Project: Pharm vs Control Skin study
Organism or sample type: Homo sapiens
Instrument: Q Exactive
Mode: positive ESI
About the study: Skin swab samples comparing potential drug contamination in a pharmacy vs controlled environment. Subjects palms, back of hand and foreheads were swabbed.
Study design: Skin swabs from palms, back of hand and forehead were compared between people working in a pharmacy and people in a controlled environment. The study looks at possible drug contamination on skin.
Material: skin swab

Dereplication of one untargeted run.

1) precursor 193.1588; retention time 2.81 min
TALL [>50%]	119.0858 [C9H11+],135.1169 [C10H15+]
MEDIUM [15-50%]	95.0856 [C7H11+],105.0700 [C8H9+],107.0857 [C8H11+],109.1014 [C8H13+],121.1016 [C9H13+],123.0807 [C8H11O+],133.0650,133.1012 [C10H13+],135.0806 [C9H11O+],147.1170 [C11H15+],149.1326 [C11H17+],161.0600,175.1485 [C13H19+],193.1591 [precursor]
SHORT [<15%]	67.0546 [C5H7+],69.0338 [C4H5O+],69.0703 [C5H9+],79.0547 [C6H7+],81.0701 [C6H9+],83.0494 [C5H7O+],83.0859 [C6H11+],91.0545 [C7H7+],93.0700 [C7H9+],95.0492 [C6H7O+],99.0442,109.0648 [C7H9O+],111.0806 [C7H11O+],137.0963 [C9H13O+],147.0804,151.1121 [C10H15O+],151.1481 [C11H19+],157.1018,175.0758,175.1120
Interpretation: Ion formula C13H21O+; adduct and structure open.

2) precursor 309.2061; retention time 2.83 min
TALL [>50%]	85.0650 [C5H9O+],93.0701 [C7H9+],99.0443 [C5H7O2+],107.0856 [C8H11+],109.0650 [C7H9O+],121.1014 [C9H13+],123.0805 [C8H11O+],125.0966 [C8H13O+],149.0965 [C10H13O+],163.1114 [C11H15O+],205.1221 [C13H17O2+],291.1961 [C18H27O3+]
MEDIUM [15-50%]	71.0496 [C4H7O+],81.0701 [C6H9+],95.0491 [C6H7O+],95.0857 [C7H11+],97.0649 [C6H9O+],109.1015 [C8H13+],111.0807 [C7H11O+],119.0856 [C9H11+],125.0599 [C7H9O2+],127.0755 [C7H11O2+],127.1118 [C8H15O+],133.1015 [C10H13+],135.0808 [C9H11O+],135.1167 [C10H15+],137.0966 [C9H13O+],141.0912 [C8H13O2+],145.1011 [C11H13+],153.0917 [C9H13O2+],155.1069 [C9H15O2+],165.0911 [C10H13O2+],175.1120 [C12H15O+],181.1230 [C11H17O2+],223.1324 [C13H19O3+],309.2064 [precursor]
Interpretation: Ion formula C18H29O4+; adduct and structure open.

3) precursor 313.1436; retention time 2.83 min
TALL [>50%]	151.0392 [C8H7O3+]
MEDIUM [15-50%]	125.0600 [C7H9O2+],209.1173 [C12H17O3+],237.0915 [C16H13O2+],277.1222 [C19H17O2+]
SHORT [<15%]	69.0339 [C4H5O+],71.0496 [C4H7O+],77.9721,81.0337 [C5H5O+],93.0702 [C7H9+],95.0491 [C6H7O+],95.0855 [C7H11+],97.0650 [C6H9O+],99.0442 [C5H7O2+],107.0853 [C8H11+],109.0285 [C6H5O2+],109.0649 [C7H9O+],111.0806 [C7H11O+],121.1011 [C9H13+],123.0799 [C8H11O+],125.0963 [C8H13O+],127.1119 [C8H15O+],151.0757 [C9H11O2+],155.1073 [C9H15O2+],163.0757 [C10H11O2+],163.1118 [C11H15O+],169.0858 [C9H13O3+],181.0488 [C9H9O4+],191.1071 [C12H15O2+],211.0758 [C14H11O2+],231.1175 [C18H15+],249.0909 [C17H13O2+],259.1116 [C19H15O+],277.1777,295.1315,295.1912
Interpretation: Ion formula C19H21O4+; adduct and structure open.

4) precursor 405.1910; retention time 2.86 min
TALL [>50%]	167.0705 [C9H11O3+]
MEDIUM [15-50%]	163.0755 [C10H11O2+],193.0862 [C11H13O3+]
SHORT [<15%]	105.0702,107.0493 [C7H7O+],131.0493 [C9H7O+],133.0650 [C9H9O+],137.0599,151.0754 [C9H11O2+],161.0600 [C10H9O2+],177.0908,179.0701,181.0862 [C10H13O3+],187.0757,355.1554
Interpretation: Ion formula C22H29O7+; adduct and structure open.

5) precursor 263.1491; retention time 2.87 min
TALL [>50%]	97.1013 [C7H13+],125.0962 [C8H13O+],189.1123 [C9H17O4+],227.1281 [C12H19O4+],245.1386 [C12H21O5+]
MEDIUM [15-50%]	55.0548 [C4H7+],83.0857 [C6H11+],107.0856 [C8H11+],171.1017 [C9H15O3+]
SHORT [<15%]	57.0340 [C3H5O+],67.0546 [C5H7+],69.0339 [C4H5O+],69.0703 [C5H9+],79.0545 [C6H7+],81.0701 [C6H9+],83.0494 [C5H7O+],93.0700 [C7H9+],109.1013 [C8H13+],111.0805 [C7H11O+],135.0805 [C9H11O+],143.1068 [C8H15O2+],153.0911 [C9H13O2+]
Interpretation: Level 3: C12H22O6 | [M+H]+ | MG 9:1;O2 or isomer. Belongs to monoacylglycerol.

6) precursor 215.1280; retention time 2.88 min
TALL [>50%]	123.0805 [C8H11O+],151.0756 [C9H11O2+]
MEDIUM [15-50%]	95.0856 [C7H11+],105.0700 [C8H9+]
SHORT [<15%]	79.0545 [C6H7+],81.0701 [C6H9+],133.0649 [C9H9O+],141.0912,169.0860,197.1174 [C11H17O3+]
Interpretation: Ion formula C11H19O4+; adduct and structure open. Class: Fatty Acyls.

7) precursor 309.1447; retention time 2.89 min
TALL [>50%]	85.0650 [C5H9O+],99.0442 [C5H7O2+],99.0805 [C6H11O+],109.0649 [C7H9O+],125.0965 [C8H13O+],163.1118 [C11H15O+],205.1225 [C13H17O2+]
MEDIUM [15-50%]	71.0495 [C4H7O+],81.0702 [C6H9+],93.0698 [C7H9+],95.0492 [C6H7O+],95.0858 [C7H11+],97.0650 [C6H9O+],107.0857 [C8H11+],111.0805 [C7H11O+],119.0858 [C9H11+],121.1014 [C9H13+],123.0807 [C8H11O+],127.1122 [C8H15O+],133.1014 [C10H13+],135.0808 [C9H11O+],139.0506 [C6H7N2O2+],139.0757 [C8H11O2+],141.0918 [C8H13O2+],145.1013 [C11H13+],149.0963 [C10H13O+],153.0915 [C9H13O2+],155.1063 [C9H15O2+],165.0912 [C10H13O2+],189.1272 [C13H17O+],191.1438 [C13H19O+],209.1541 [C13H21O2+],223.1337 [C13H19O3+],273.1846,291.1616,291.1956
Interpretation: Ion formula probably C15H21N2O5+.

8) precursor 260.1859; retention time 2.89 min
TALL [>50%]	207.1383 [C13H19O2+],225.1489 [C13H21O3+]
MEDIUM [15-50%]	137.0963 [C9H13O+]
SHORT [<15%]	71.0496,95.0856 [C7H11+],99.0442,107.0856 [C8H11+],119.0855 [C9H11+],127.0755,135.0807 [C9H11O+],147.1166 [C11H15+],149.0963 [C10H13O+],165.1278 [C11H17O+],189.1277 [C13H17O+]
Interpretation: Level 3: related to the [M+NH4]+ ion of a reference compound, CC(C)(O)C1CC=C(CCO)C(O)C1, with +C2H2O (+42.0106 Da). Ion C13H26NO4+, neutral C13H22O4. The link is tentative.

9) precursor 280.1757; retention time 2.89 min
TALL [>50%]	189.1122 [C9H17O4+],227.1281 [C12H19O4+],245.1388 [C12H21O5+]
MEDIUM [15-50%]	97.1014 [C7H13+],125.0963 [C8H13O+],171.1019 [C9H15O3+]
SHORT [<15%]	55.0549 [C4H7+],67.0549,69.0343,77.9784,83.0858 [C6H11+],89.9954,107.0861 [C8H11+],135.0805 [C9H11O+],143.1069 [C8H15O2+],153.0917 [C9H13O2+],192.0132,234.1363,251.8319
Interpretation: Ion C12H26NO6+, likely [M+NH4]+ of C12H22O6; structure open.

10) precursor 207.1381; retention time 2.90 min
TALL [>50%]	149.0963 [C10H13O+],207.1382 [precursor]
MEDIUM [15-50%]	189.1275 [C13H17O+]
SHORT [<15%]	71.0494 [C4H7O+],81.0701 [C6H9+],91.0543 [C7H7+],93.0700 [C7H9+],95.0492 [C6H7O+],95.0857 [C7H11+],105.0701 [C8H9+],107.0858 [C8H11+],109.0649 [C7H9O+],119.0492 [C8H7O+],119.0856 [C9H11+],121.0652 [C8H9O+],121.1013 [C9H13+],123.0804 [C8H11O+],131.0856 [C10H11+],133.1012 [C10H13+],135.0806 [C9H11O+],137.0960 [C9H13O+],145.0651 [C10H9O+],145.1013 [C11H13+],147.0447,147.0808 [C10H11O+],147.1166 [C11H15+],151.0757 [C9H11O2+],161.0598,161.0967 [C11H13O+],161.1327 [C12H17+],164.0471,165.1277 [C11H17O+],171.1172 [C13H15+],175.0658,179.0701,189.0911
Interpretation: Ion formula C13H19O2+; adduct and structure open.

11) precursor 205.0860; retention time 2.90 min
TALL [>50%]	145.0650 [C10H9O+],173.0600 [C11H9O2+]
MEDIUM [15-50%]	117.0700 [C9H9+],190.0626
SHORT [<15%]	103.0543 [C8H7+],115.0543 [C9H7+],155.0606,161.0599 [C10H9O2+],205.0862 [precursor]
Interpretation: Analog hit: Sinapyl alcohol | COc1cc(C=CCO)cc(OC)c1O | [M+H-H2O]+ | delta +12.0000 | +C. Ion formula C12H13O3+. The link is tentative.

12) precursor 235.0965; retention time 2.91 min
TALL [>50%]	145.0650 [C10H9O+],173.0599 [C11H9O2+]
MEDIUM [15-50%]	117.0700 [C9H9+],190.0626 [C11H10O3+•],205.0862 [C12H13O3+],217.0862 [C13H13O3+]
SHORT [<15%]	81.0337 [C5H5O+],103.0546,115.0544 [C9H7+],129.0700,147.0807 [C10H11O+],155.0605,156.0569,157.0648,161.0596,175.0754,202.0623,203.0704 [C12H11O3+],235.0969 [precursor]
Interpretation: Ion formula C13H15O4+; adduct and structure open. Possibly formed in the source.

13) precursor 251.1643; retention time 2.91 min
TALL [>50%]	85.0650 [C5H9O+],93.0700 [C7H9+],111.0805 [C7H11O+],123.0805 [C8H11O+],125.0963 [C8H13O+],133.1014 [C10H13+],151.1122 [C10H15O+],169.1224 [C10H17O2+],175.1121 [C12H15O+],251.1645 [precursor]
MEDIUM [15-50%]	69.0340 [C4H5O+],81.0702 [C6H9+],95.0493 [C6H7O+],95.0858 [C7H11+],99.0441 [C5H7O2+],105.0705 [C8H9+],107.0856 [C8H11+],109.0651 [C7H9O+],113.0597 [C6H9O2+],119.0858 [C9H11+],121.0649 [C8H9O+],125.0600 [C7H9O2+],131.0856 [C10H11+],135.0806 [C9H11O+],141.0914 [C8H13O2+],145.1013 [C11H13+],147.1170 [C11H15+],149.0965 [C10H13O+],153.0911 [C9H13O2+],157.1015 [C12H13+],163.1123 [C11H15O+],173.0971 [C12H13O+],173.1333 [C13H17+],193.1224 [C12H17O2+],215.1437 [C15H19O+],233.1534 [C15H21O2+]
Interpretation: Ion formula C15H23O3+; adduct and structure open.

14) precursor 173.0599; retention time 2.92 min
TALL [>50%]	115.0544 [C9H7+],117.0700 [C9H9+],145.0650 [C10H9O+]
MEDIUM [15-50%]	109.1013,155.0603,173.0599 [precursor]
SHORT [<15%]	56.8939,67.0546,81.0701,91.0542 [C7H7+],91.8931,93.9333,95.0855,97.0650,100.1122,103.0543 [C8H7+],106.9404,109.0649,113.0603,122.0196,127.0393,127.0549 [C10H7+],127.0755,131.0857,145.1015,155.1067,161.0605
Interpretation: Ion formula C11H9O2+; adduct and structure open.

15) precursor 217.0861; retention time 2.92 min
TALL [>50%]	217.0863 [precursor]
MEDIUM [15-50%]	156.0572 [C11H8O+•],202.0624 [C12H10O3+•]
SHORT [<15%]	55.0548 [C4H7+],67.0546 [C5H7+],69.0704 [C5H9+],79.0547 [C6H7+],83.0494 [C5H7O+],86.1065,93.0703 [C7H9+],97.1017,107.0856,125.0958,128.0617,129.0718,135.1170,139.1121,140.0703,184.0524 [C12H8O2+•]
Interpretation: Ion formula C13H13O3+; adduct and structure open. Possibly formed in the source.

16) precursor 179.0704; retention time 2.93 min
TALL [>50%]	147.0442 [C9H7O2+ coumaroyl acylium],161.0600 [C10H9O2+],179.0705 [precursor]
MEDIUM [15-50%]	55.0184 [C3H3O+],105.0701 [C8H9+],119.0493 [C8H7O+],133.0649 [C9H9O+]
SHORT [<15%]	91.0544 [C7H7+ benzyl/tropylium],95.0493 [C6H7O+],115.0544 [C9H7+],123.0443 [C7H7O2+ (piece *c1ccc(O)c(OC)c1)],136.0522,137.0599 [C8H9O2+],146.0365
Interpretation: C10H10O3, seen as [M+H]+. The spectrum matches Coniferyl aldehyde, COc1cc(C=CC=O)ccc1O (MSI level 2). Class: Benzenoids / Phenols.

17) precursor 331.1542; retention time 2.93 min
TALL [>50%]	137.0599 [C8H9O2+],151.0756 [C9H11O2+]
MEDIUM [15-50%]	163.0757 [C10H11O2+],189.0911 [C12H13O2+],227.1070 [C15H15O2+],255.1020 [C16H15O3+],287.1285 [C17H19O4+]
SHORT [<15%]	91.0543 [C7H7+],95.0493 [C6H7O+],109.0651 [C7H9O+],119.0492 [C8H7O+],127.1118 [C8H15O+],129.0701 [C10H9+],131.0494 [C9H7O+],135.0804 [C9H11O+],149.0600 [C9H9O2+],157.0649 [C11H9O+],161.0597 [C10H9O2+],165.0916 [C10H13O2+],167.0858 [C13H11+],175.0761 [C11H11O2+],195.0807 [C14H11O+],209.1179 [C12H17O3+],212.0836,221.0601,221.0967 [C16H13O+],223.0758,225.0922 [C15H13O2+],249.0909 [C17H13O2+],253.0866 [C16H13O3+],253.1231 [C17H17O2+],268.1627,272.1045,277.1805,285.1136,313.1448 [C19H21O4+]
Interpretation: Ion formula C19H23O5+; adduct and structure open.

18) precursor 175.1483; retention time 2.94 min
TALL [>50%]	119.0856 [C9H11+],133.1013 [C10H13+],175.1484 [precursor]
MEDIUM [15-50%]	105.0700 [C8H9+]
SHORT [<15%]	55.0548,59.0486,67.0547,69.0703 [C5H9+],71.0597,79.0546 [C6H7+],81.0701 [C6H9+],83.0858,85.0288,91.0541 [C7H7+],93.0700 [C7H9+],95.0856 [C7H11+],131.0858 [C10H11+],147.0806,147.1173 [C11H15+],157.1015
Interpretation: Ion formula C13H19+; adduct and structure open.
Ranked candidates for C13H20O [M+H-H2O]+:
- 2,5,5-trimethyl-1,3,6,7-tetrahydronaphthalen-2-ol, CC1(O)CC=C2C(=CCCC2(C)C)C1 0.12
- CC1=CC2=CC(O)CC(C)(C)C2CC1 (in silico) 0.03
- other 0.85
